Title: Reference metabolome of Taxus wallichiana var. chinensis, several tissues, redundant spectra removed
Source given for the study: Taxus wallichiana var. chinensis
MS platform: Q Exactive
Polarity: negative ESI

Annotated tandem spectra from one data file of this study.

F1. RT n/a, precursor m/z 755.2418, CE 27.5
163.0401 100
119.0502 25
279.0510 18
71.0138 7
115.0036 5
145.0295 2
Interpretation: Ion C34H43O19-, likely [M-H]- of C34H44O19; structure open. Likely class: Organooxygen compounds. Confidence 0.96.
Assigned peaks: 279.0510: C13H11O7- | 163.0401: C9H7O3- | 119.0502: C8H7O- | 115.0036: C4H3O4- | 71.0138: C3H3O2-

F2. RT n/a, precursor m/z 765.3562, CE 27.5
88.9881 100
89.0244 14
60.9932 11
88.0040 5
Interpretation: Unassigned.

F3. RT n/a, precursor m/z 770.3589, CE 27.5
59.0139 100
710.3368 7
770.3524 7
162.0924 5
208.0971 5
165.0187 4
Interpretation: No confident match or formula.

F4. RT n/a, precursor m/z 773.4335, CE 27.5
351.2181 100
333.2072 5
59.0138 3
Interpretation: Not annotated.

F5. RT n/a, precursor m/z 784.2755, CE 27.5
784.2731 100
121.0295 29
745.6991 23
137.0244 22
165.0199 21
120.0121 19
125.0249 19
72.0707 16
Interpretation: No confident match or formula.

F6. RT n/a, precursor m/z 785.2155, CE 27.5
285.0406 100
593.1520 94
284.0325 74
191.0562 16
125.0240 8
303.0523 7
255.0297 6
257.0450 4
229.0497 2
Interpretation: Kaempferol-3-O-robinoside-7-O-rhamnoside, CC1OC(OCC2OC(Oc3c(-c4ccc(O)cc4)oc4cc(OC5OC(C)C(O)C(O)C5O)cc(O)c4c3=O)C(O)C(O)C2O)C(O)C(O)C1O or a close isomer (C33H40O19, [M+HCOO]-). Likely class: Flavonoids. Confidence 0.97.
Assigned peaks: 593.1520: C27H29O15- | 285.0406: C15H9O6- | 284.0325: C15H8O6-• | 257.0450: C14H9O5- | 191.0562: C7H11O6- | 125.0240: C6H5O3-
Chance of each structure for C33H40O19 [M+HCOO]-: CC1OC(Oc2c(-c3ccc(O)cc3)oc3cc(OC4OC(CO)C(O)C(O)C4OC4OC(C)C(O)C(O)C4O)cc(O)c3c2=O)C(O)C(O)C1O, p=0.26 | Kaempferol-3-O-robinoside-7-O-rhamnoside, CC1OC(OCC2OC(Oc3c(-c4ccc(O)cc4)oc4cc(OC5OC(C)C(O)C(O)C5O)cc(O)c4c3=O)C(O)C(O)C2O)C(O)C(O)C1O, p=0.20 | CC1OC(OCC2OC(Oc3c(-c4ccc(OC5OC(C)C(O)C(O)C5O)cc4)oc4cc(O)cc(O)c4c3=O)C(O)C(O)C2O)C(O)C(O)C1O, p=0.10 | Grosvenorine, CC1OC(Oc2c(-c3ccc(O)cc3)oc3cc(OC4OC(C)C(O)C(O)C4OC4OC(CO)C(O)C(O)C4O)cc(O)c3c2=O)C(O)C(O)C1O, p=0.05 | none of these, p=0.39

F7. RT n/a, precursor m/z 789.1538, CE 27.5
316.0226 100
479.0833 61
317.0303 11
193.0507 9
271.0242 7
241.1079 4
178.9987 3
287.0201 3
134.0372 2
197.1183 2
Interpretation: Unassigned.

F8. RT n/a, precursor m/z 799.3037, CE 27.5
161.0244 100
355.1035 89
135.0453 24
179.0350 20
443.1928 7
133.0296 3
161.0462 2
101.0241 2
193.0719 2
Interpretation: No confident match or formula.

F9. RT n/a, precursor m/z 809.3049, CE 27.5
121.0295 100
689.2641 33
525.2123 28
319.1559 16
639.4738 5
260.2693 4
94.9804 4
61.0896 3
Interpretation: No annotation.

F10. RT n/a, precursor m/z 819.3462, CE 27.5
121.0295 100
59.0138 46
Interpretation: No annotation.

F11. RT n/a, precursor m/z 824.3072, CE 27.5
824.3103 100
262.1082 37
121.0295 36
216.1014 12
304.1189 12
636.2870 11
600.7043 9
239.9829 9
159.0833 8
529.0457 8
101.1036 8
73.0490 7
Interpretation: Not annotated.

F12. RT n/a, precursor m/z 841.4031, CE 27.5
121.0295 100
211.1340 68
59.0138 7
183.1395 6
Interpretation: Unassigned.

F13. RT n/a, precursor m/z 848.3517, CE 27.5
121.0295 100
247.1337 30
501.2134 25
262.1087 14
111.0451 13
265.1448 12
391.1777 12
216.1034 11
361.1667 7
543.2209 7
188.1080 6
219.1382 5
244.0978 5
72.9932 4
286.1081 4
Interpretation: Unknown.

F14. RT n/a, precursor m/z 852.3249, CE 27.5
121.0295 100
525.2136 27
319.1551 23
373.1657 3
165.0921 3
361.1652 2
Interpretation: Ion C47H50NO14-, likely [M-H]- of C47H51NO14; structure open. Confidence 1.00.
Assigned peaks: 525.2136: C29H33O9- | 319.1551: C18H23O5- | 121.0295: C7H5O2-
Chance of each structure for C47H51NO14 [M-H]-: Paclitaxel, CC(=O)OC1C(=O)C2(C)C(O)CC3OCC3(OC(C)=O)C2C(OC(=O)c2ccccc2)C2(O)CC(OC(=O)C(O)C(NC(=O)c3ccccc3)c3ccccc3)C(C)=C1C2(C)C, p=0.28 | none of these, p=0.72

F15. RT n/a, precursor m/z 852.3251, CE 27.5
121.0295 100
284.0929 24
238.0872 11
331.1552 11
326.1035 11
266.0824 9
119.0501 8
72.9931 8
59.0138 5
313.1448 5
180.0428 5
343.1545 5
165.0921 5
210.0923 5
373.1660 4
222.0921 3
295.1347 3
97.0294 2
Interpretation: Ion C47H50NO14-, likely [M-H]- of C47H51NO14; structure open. Likely class: Prenol lipids. Confidence 0.94.
Assigned peaks: 373.1660: C21H25O6- | 343.1545: C20H23O5- | 331.1552: C19H23O5- | 326.1035: C18H16NO5- | 313.1448: C19H21O4- | 284.0929: C16H14NO4- | 266.0824: C16H12NO3- | 238.0872: C15H12NO2- | 210.0923: C14H12NO- | 165.0921: C10H13O2- | 121.0295: C7H5O2- | 119.0501: C8H7O- | 72.9931: C2HO3- | 59.0138: C2H3O2-
Chance of each structure for C47H51NO14 [M-H]-: Paclitaxel, CC(=O)OC1C(=O)C2(C)C(O)CC3OCC3(OC(C)=O)C2C(OC(=O)c2ccccc2)C2(O)CC(OC(=O)C(O)C(NC(=O)c3ccccc3)c3ccccc3)C(C)=C1C2(C)C, p=0.30 | CC(=O)OC1C(=O)C2(C)C(O)CC3OCC3(O)C2C(OC(=O)c2ccccc2)C2(O)CC(OC(=O)C(OC(C)=O)C(NC(=O)c3ccccc3)c3ccccc3)C(C)=C1C2(C)C, p=0.12 | C=C(C)C12CC(OC(=O)C(O)C(NC(=O)c3ccccc3)c3ccccc3)C(C)=C1C(OC(C)=O)C(=O)C1(C)C(O)CC(O)C(O)(COC(C)=O)C1C2OC(=O)c1ccccc1, p=0.06 | C=C(C)C12CC(OC(=O)C(O)C(NC(=O)c3ccccc3)c3ccccc3)C(C)=C1C(OC(C)=O)C(=O)C1(C)C(O)CC(OC(C)=O)C(O)(CO)C1C2OC(=O)c1ccccc1, p=0.05 | CC(=O)OC(C(=O)OC1CC2(O)C(OC(=O)c3ccccc3)C3C4(OC(C)=O)COC4CC(O)C3(C)C(=O)C(O)C(=C1C)C2(C)C)C(NC(=O)c1ccccc1)c1ccccc1 (in silico), p=0.03 | none of these, p=0.44

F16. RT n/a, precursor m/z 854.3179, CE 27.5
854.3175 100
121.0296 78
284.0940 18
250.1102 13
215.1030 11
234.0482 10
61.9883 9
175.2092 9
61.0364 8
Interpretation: Unknown.

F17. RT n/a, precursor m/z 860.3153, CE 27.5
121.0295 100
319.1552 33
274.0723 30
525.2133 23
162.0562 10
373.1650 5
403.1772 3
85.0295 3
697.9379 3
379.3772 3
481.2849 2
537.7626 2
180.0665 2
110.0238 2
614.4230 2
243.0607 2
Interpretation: Unknown.

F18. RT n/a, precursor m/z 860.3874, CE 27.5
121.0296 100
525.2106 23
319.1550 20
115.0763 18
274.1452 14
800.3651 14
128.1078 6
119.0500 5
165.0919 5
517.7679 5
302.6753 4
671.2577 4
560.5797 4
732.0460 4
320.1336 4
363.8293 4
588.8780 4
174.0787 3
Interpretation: The ion is C47H58NO14-. Likely class: Prenol lipids. Confidence 0.94.
Assigned peaks: 800.3651: C45H54NO12- loss of C2H4O2 | 319.1550: C18H23O5- | 274.1452: C16H20NO3- | 165.0919: C10H13O2- | 128.1078: C7H14NO- | 121.0296: C7H5O2- | 119.0500: C8H7O- | 115.0763: C6H11O2-

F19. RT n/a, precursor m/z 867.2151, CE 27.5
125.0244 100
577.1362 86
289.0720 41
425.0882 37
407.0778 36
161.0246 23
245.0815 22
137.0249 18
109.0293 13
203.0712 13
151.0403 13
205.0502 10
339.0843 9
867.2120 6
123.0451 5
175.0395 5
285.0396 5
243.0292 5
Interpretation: The ion is C45H39O18-. Likely class: Flavonoids. Confidence 0.98.
Assigned peaks: 867.2120: C45H39O18- (precursor) | 577.1362: C30H25O12- | 425.0882: C22H17O9- | 407.0778: C22H15O8- | 289.0720: C15H13O6- | 245.0815: C14H13O4- | 243.0292: C13H7O5- | 205.0502: C11H9O4- | 203.0712: C12H11O3- | 175.0395: C10H7O3- | 161.0246: C9H5O3- | 151.0403: C8H7O3- | 137.0249: C7H5O3- | 125.0244: C6H5O3- | 123.0451: C7H7O2- | 109.0293: C6H5O2-

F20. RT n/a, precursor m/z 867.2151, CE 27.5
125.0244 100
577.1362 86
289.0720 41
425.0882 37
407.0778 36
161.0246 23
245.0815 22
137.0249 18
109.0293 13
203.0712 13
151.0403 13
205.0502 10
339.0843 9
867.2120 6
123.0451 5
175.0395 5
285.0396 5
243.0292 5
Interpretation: The ion is C45H39O18-. Likely class: Flavonoids. Confidence 0.98.
Assigned peaks: 867.2120: C45H39O18- (precursor) | 577.1362: C30H25O12- | 425.0882: C22H17O9- | 407.0778: C22H15O8- | 289.0720: C15H13O6- | 245.0815: C14H13O4- | 243.0292: C13H7O5- | 205.0502: C11H9O4- | 203.0712: C12H11O3- | 175.0395: C10H7O3- | 161.0246: C9H5O3- | 151.0403: C8H7O3- | 137.0249: C7H5O3- | 125.0244: C6H5O3- | 123.0451: C7H7O2- | 109.0293: C6H5O2-

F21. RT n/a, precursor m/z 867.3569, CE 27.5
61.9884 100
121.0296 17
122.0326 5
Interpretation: No annotation.

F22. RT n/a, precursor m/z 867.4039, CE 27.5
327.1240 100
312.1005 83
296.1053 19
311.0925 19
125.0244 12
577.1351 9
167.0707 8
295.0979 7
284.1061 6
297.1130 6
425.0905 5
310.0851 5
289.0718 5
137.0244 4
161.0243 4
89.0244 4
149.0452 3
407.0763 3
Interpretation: No confident match or formula.

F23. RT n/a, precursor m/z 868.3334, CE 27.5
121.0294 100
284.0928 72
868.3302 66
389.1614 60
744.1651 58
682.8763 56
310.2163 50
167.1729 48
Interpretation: Not annotated.

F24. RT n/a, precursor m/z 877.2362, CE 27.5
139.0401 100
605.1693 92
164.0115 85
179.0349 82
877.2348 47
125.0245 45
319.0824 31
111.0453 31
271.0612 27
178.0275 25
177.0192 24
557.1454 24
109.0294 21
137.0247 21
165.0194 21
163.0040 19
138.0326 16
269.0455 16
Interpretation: The ion is C47H41O17-. Confidence 0.96.
Assigned peaks: 877.2348: C47H41O17- (precursor) | 557.1454: C31H25O10- | 319.0824: C16H15O7- | 271.0612: C15H11O5- | 269.0455: C15H9O5- | 179.0349: C9H7O4- | 178.0275: C9H6O4-• | 177.0192: C9H5O4- | 165.0194: C8H5O4- | 139.0401: C7H7O3- | 138.0326: C7H6O3-• | 137.0247: C7H5O3- | 125.0245: C6H5O3- | 111.0453: C6H7O2- | 109.0294: C6H5O2-

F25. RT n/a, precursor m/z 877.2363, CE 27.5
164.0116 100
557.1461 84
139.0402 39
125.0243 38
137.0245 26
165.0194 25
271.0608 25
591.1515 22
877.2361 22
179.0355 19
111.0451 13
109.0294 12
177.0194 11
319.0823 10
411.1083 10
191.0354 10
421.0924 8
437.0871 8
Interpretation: Ion C47H41O17-, likely [M-H]- of C47H42O17; structure open. Confidence 0.95.
Assigned peaks: 877.2361: C47H41O17- (precursor) | 591.1515: C31H27O12- | 557.1461: C31H25O10- | 437.0871: C23H17O9- | 421.0924: C23H17O8- | 411.1083: C22H19O8- | 319.0823: C16H15O7- | 271.0608: C15H11O5- | 191.0354: C10H7O4- | 179.0355: C9H7O4- | 177.0194: C9H5O4- | 165.0194: C8H5O4- | 139.0402: C7H7O3- | 137.0245: C7H5O3- | 125.0243: C6H5O3- | 111.0451: C6H7O2- | 109.0294: C6H5O2-

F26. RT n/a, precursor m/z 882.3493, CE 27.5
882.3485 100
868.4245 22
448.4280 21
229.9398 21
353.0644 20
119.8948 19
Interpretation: Unassigned.

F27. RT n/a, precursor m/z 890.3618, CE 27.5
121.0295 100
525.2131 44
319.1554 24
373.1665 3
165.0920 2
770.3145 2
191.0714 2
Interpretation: The ion is C47H56NO16-. Likely class: Prenol lipids. Confidence 0.91.
Assigned peaks: 525.2131: C29H33O9- | 319.1554: C18H23O5- | 121.0295: C7H5O2-
Chance of each structure: Cephalomannine, CC=C(C)C(=O)NC(c1ccccc1)C(O)C(=O)OC1CC2(O)C(OC(=O)c3ccccc3)C3C4(OC(C)=O)COC4CC(O)C3(C)C(=O)C(OC(C)=O)C(=C1C)C2(C)C as [M+CH3COO]-, p=0.20 | CC(=O)OC1C(=O)C2(C)C(O)CC3OCC3(OC(C)=O)C2C(OC(=O)c2ccccc2)C2(O)CC(OC(=O)C(O)C(NC(=O)C3CCC3)c3ccccc3)C(C)=C1C2(C)C as [M+CH3COO]-, p=0.07 | 3",4"-Dehydrotaxol C, CCC=CCC(=O)NC(c1ccccc1)C(O)C(=O)OC1CC2(O)C(OC(=O)c3ccccc3)C3C4(OC(C)=O)COC4CC(O)C3(C)C(=O)C(OC(C)=O)C(=C1C)C2(C)C as [M+HCOO]-, p=0.04 | CC(=O)OC12COC1CC(O)C1(C)C(=O)C(=O)C3=C(C)C(OC(=O)C4OC(C)(C)N(C(=O)OC(C)(C)C)C4c4ccccc4)CC(O)(C(OC(=O)c4ccccc4)C21)C3(C)C as [M+HCOO]-, p=0.04 | none of these, p=0.65

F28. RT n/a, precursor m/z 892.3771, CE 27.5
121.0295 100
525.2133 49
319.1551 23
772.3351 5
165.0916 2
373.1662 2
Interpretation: Ion C47H58NO16-, likely [M+HCOO]- of C46H57NO14; structure open. Likely class: Prenol lipids. Confidence 0.96.
Assigned peaks: 772.3351: C43H50NO12- | 525.2133: C29H33O9- | 319.1551: C18H23O5- | 121.0295: C7H5O2-
Chance of each structure: Taxol C, CCCCCC(=O)NC(c1ccccc1)C(O)C(=O)OC1CC2(O)C(OC(=O)c3ccccc3)C3C4(OC(C)=O)COC4CC(O)C3(C)C(=O)C(OC(C)=O)C(=C1C)C2(C)C as [M+HCOO]-, p=0.13 | CCC(C)C(=O)NC(c1ccccc1)C(O)C(=O)OC1CC2(O)C(OC(=O)c3ccccc3)C3C4(OC(C)=O)COC4CC(O)C3(C)C(=O)C(OC(C)=O)C(=C1C)C2(C)C as [M+CH3COO]-, p=0.05 | CCCCC(=O)NC(c1ccccc1)C(O)C(=O)OC1CC2(O)C(OC(=O)c3ccccc3)C3C4(OC(C)=O)COC4CC(O)C3(C)C(=O)C(OC(C)=O)C(=C1C)C2(C)C as [M+CH3COO]-, p=0.03 | none of these, p=0.79

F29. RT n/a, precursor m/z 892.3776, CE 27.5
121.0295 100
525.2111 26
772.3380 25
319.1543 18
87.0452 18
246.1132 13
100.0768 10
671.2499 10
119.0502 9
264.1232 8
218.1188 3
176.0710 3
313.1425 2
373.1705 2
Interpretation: Ion C47H58NO16-, likely [M+HCOO]- of C46H57NO14; structure open. Likely class: Prenol lipids. Confidence 0.92.
Assigned peaks: 671.2499: C38H39O11- | 246.1132: C14H16NO3- | 121.0295: C7H5O2- | 119.0502: C8H7O- | 100.0768: C5H10NO- | 87.0452: C4H7O2-
Chance of each structure: Taxol C, CCCCCC(=O)NC(c1ccccc1)C(O)C(=O)OC1CC2(O)C(OC(=O)c3ccccc3)C3C4(OC(C)=O)COC4CC(O)C3(C)C(=O)C(OC(C)=O)C(=C1C)C2(C)C as [M+HCOO]-, p=0.13 | CCC(C)C(=O)NC(c1ccccc1)C(O)C(=O)OC1CC2(O)C(OC(=O)c3ccccc3)C3C4(OC(C)=O)COC4CC(O)C3(C)C(=O)C(OC(C)=O)C(=C1C)C2(C)C as [M+CH3COO]-, p=0.05 | CCCCC(=O)NC(c1ccccc1)C(O)C(=O)OC1CC2(O)C(OC(=O)c3ccccc3)C3C4(OC(C)=O)COC4CC(O)C3(C)C(=O)C(OC(C)=O)C(=C1C)C2(C)C as [M+CH3COO]-, p=0.03 | none of these, p=0.79
